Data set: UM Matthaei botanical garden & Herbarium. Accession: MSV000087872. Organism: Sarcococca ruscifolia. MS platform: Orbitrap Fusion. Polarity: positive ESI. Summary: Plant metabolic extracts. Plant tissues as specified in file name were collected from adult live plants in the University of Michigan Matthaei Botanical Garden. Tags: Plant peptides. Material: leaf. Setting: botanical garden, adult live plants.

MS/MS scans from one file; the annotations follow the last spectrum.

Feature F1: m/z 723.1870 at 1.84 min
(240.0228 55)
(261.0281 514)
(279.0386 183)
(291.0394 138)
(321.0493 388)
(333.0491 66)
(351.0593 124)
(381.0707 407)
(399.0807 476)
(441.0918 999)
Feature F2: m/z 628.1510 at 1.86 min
(116.0707 91) (C5H10NO2+)
(148.0969 297) (C6H14NO3+)
(164.0918 999) (C6H14NO4+)
(277.0338 245) (C13H9O7+)
(303.0135 46)
(628.1508 678) (C26H30NO17+ (precursor))
Feature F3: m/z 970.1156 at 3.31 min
(86.0558 64)
(87.9529 55)
(109.0912 56)
(261.0373 131)
(277.0340 866) (C13H9O7+)
(303.0141 312)
(316.0388 62)
(335.0330 68)
(337.2459 187)
(344.7426 60)
(394.4592 58)
(427.0286 603) (C20H11O11+)
(445.0400 159) (C20H13O12+)
(453.0079 999)
(471.0172 572)
(615.0612 145) (C27H19O17+)
(636.7705 76)
(745.7166 87)
(752.4109 69)
Feature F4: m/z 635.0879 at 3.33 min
(153.0182 586) (C7H5O4+)
(277.0341 999) (C13H9O7+)
(303.0137 103)
Feature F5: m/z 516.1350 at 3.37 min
(97.0287 41) (C5H5O2+)
(127.0393 66) (C6H7O3+)
(153.0182 999) (C7H5O4+)
(167.0345 60) (C8H7O4+)
(171.0288 265) (C7H7O5+)
(185.0445 60) (C8H9O5+)
(297.0603 240) (C13H13O8+)
(315.0711 203) (C13H15O9+)
Feature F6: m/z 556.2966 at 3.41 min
(115.0392 107) (C5H7O3+)
(121.1014 87) (C9H13+)
(133.0496 107) (C5H9O4+)
(151.1117 117) (C10H15O+)
(163.1482 44) (C12H19+)
(167.1431 104) (C11H19O+)
(191.1429 84) (C13H19O+)
(209.1535 999) (C13H21O2+)
(227.1643 60) (C13H23O3+)
Feature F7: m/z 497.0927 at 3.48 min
(153.0182 999) (C7H5O4+)
(309.0604 164) (C14H13O8+)
(327.0710 117) (C14H15O9+)
(337.2116 42)
Feature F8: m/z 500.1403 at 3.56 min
(127.0393 51) (C6H7O3+)
(137.0598 46) (C8H9O2+)
(153.0183 999) (C7H5O4+)
(171.0289 282) (C7H7O5+)
(297.0610 221) (C13H13O8+)
(315.0707 240) (C13H15O9+)
(337.1326 41)
Feature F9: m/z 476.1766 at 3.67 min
(57.0343 44) (C3H5O+)
(69.0342 175) (C4H5O+)
(73.0290 74) (C3H5O2+)
(85.0289 235) (C4H5O2+)
(87.0446 314) (C4H7O2+)
(97.0288 323) (C5H5O2+)
(115.0392 745) (C5H7O3+)
(127.0392 113) (C6H7O3+)
(133.0496 747) (C5H9O4+)
(145.0496 153) (C6H9O4+)
(147.0441 692) (C9H7O2+)
(150.0761 194) (C5H12NO4+)
(165.0546 999) (C9H9O3+)
(180.0865 41)
(189.0544 76) (C11H9O3+)
(207.0651 117) (C11H11O4+)
(279.0856 59) (C14H15O6+)
Feature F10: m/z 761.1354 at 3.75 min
(139.0390 999) (C7H7O3+)
(151.0385 69) (C8H7O3+)
(153.0181 141) (C7H5O4+)
(163.0390 109) (C9H7O3+)
(179.0338 76) (C9H7O4+)
(205.0497 72) (C11H9O4+)
(233.0445 76) (C12H9O5+)
(245.0450 74) (C13H9O5+)
(257.0435 96)
(261.0399 92) (C13H9O6+)
(263.0557 164) (C13H11O6+)
(275.0547 264) (C14H11O6+)
(285.0399 120) (C15H9O6+)
(287.0555 177) (C15H11O6+)
(289.0340 235) (C14H9O7+)
(289.0707 400) (C15H13O6+)
(299.0543 107) (C16H11O6+)
(301.0696 87)
(305.0294 258) (C14H9O8+)
(329.0295 433) (C16H9O8+)
(347.0398 296) (C16H11O9+)
(407.0756 596) (C22H15O8+)
(425.0881 436) (C22H17O9+)
(437.0504 126) (C22H13O10+)
(455.0610 431) (C22H15O11+)
(467.0610 70) (C23H15O11+)
(473.0738 60)
(617.0892 70)
Feature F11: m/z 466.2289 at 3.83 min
(163.0752 147) (C10H11O2+)
(167.0704 247) (C9H11O3+)
(195.1013 189) (C11H15O3+)
(211.0960 97) (C11H15O4+)
(213.1122 999) (C11H17O4+)
(287.1488 456) (C14H23O6+)
Feature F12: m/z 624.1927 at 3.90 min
(116.0709 50)
(147.0440 380) (C9H7O2+)
(148.0969 174)
(153.0182 135) (C7H5O4+)
(164.0917 999) (C6H14NO4+)
(624.1927 277) (C28H34NO15+ (precursor))

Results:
F1 (723.1870): Formula C23H38N4O20S ([M+H]+), rings plus double bonds: 7. No structure assigned.
F2 (628.1510): Best ion formula, uncertain: C26H30NO17+. Another ion of the same compound would help confirm this. (p = 0.75)
F3 (970.1156): Ion formula C41H32NO27+; adduct and structure open. Likely class: Tannins.
F4 (635.0879): Ion formula C27H23O18+; adduct and structure open. Likely class: Tannins.
F5 (516.1350): C21H26NO14+; most likely C21H22O14 as [M+NH4]+. No structure assigned. (p = 0.94)
F6 (556.2966): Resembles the [M+NH4]+ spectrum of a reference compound (CC(C=CC1(O)C(C)CC(=O)CC1(C)C)OC1OC(COC2OCC(O)C(O)C2O)C(O)C(O)C1O, m/z 538.2858); the precursor differs by +H2O. Ion formula C24H46NO13+. Treat the relationship as a lead only.
F7 (497.0927): Ion formula C21H21O14+; adduct and structure open. (p = 1.00)
F8 (500.1403): C21H26NO13+; most likely C21H22O13 as [M+NH4]+. No structure assigned.
Candidates for C21H22O13 [M+NH4]+, with the chance of each: COc1cc(C(=O)O)ccc1OC1OC(COC(=O)c2cc(O)c(O)c(O)c2)C(O)C(O)C1O (45%); Myrciaphenone B, CC(=O)c1c(O)cc(O)cc1OC1OC(COC(=O)c2cc(O)c(O)c(O)c2)C(O)C(O)C1O (10%); COc1cc(C(=O)OC2OC(COC(=O)c3cc(O)c(O)c(O)c3)C(O)C(O)C2O)ccc1O (7%); other (38%)
F9 (476.1766): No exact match. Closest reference: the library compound, O=C(O)CCc1cc2ccoc2cc1OC1OC(COC2OCC(O)(CO)C2O)C(O)C(O)C1O ([M+NH4]+ 518.1868), shifted by -42.0106 (-C2H2O). Ion C20H30NO12+, neutral C20H26O12. The formula is firmer than the structure.
F10 (761.1354): C37H29O18+; most likely C37H28O18 as [M+H]+. No structure assigned. Likely class: Flavonoids. (p = 0.94).
Candidates for C37H28O18 [M+H]+, with the chance of each: Samarangenin A, O=C1OC2Cc3c(O)cc(O)c(c3OC2c2cc(O)c(O)c(O)c2)C2c3c(O)cc(O)cc3OC(c3cc(O)c(O)c(O)c3Oc3cc1cc(O)c3O)C2O (34%); other (66%)
F11 (466.2289): C20H36NO11+; most likely C20H32O11 as [M+NH4]+. No structure assigned. (p = 0.98).
Candidates for C20H32O11 [M+NH4]+, with the chance of each: COc1cc(CCCO)cc(OC)c1OC(CO)COC1OC(CO)C(O)C(O)C1O (in silico) (14%); COc1cc(OC(CO)COC2OC(CO)C(O)C(O)C2O)c(OC)cc1CCCO (6%); other (80%)
F12 (624.1927): The ion is best explained as C28H34NO15+.
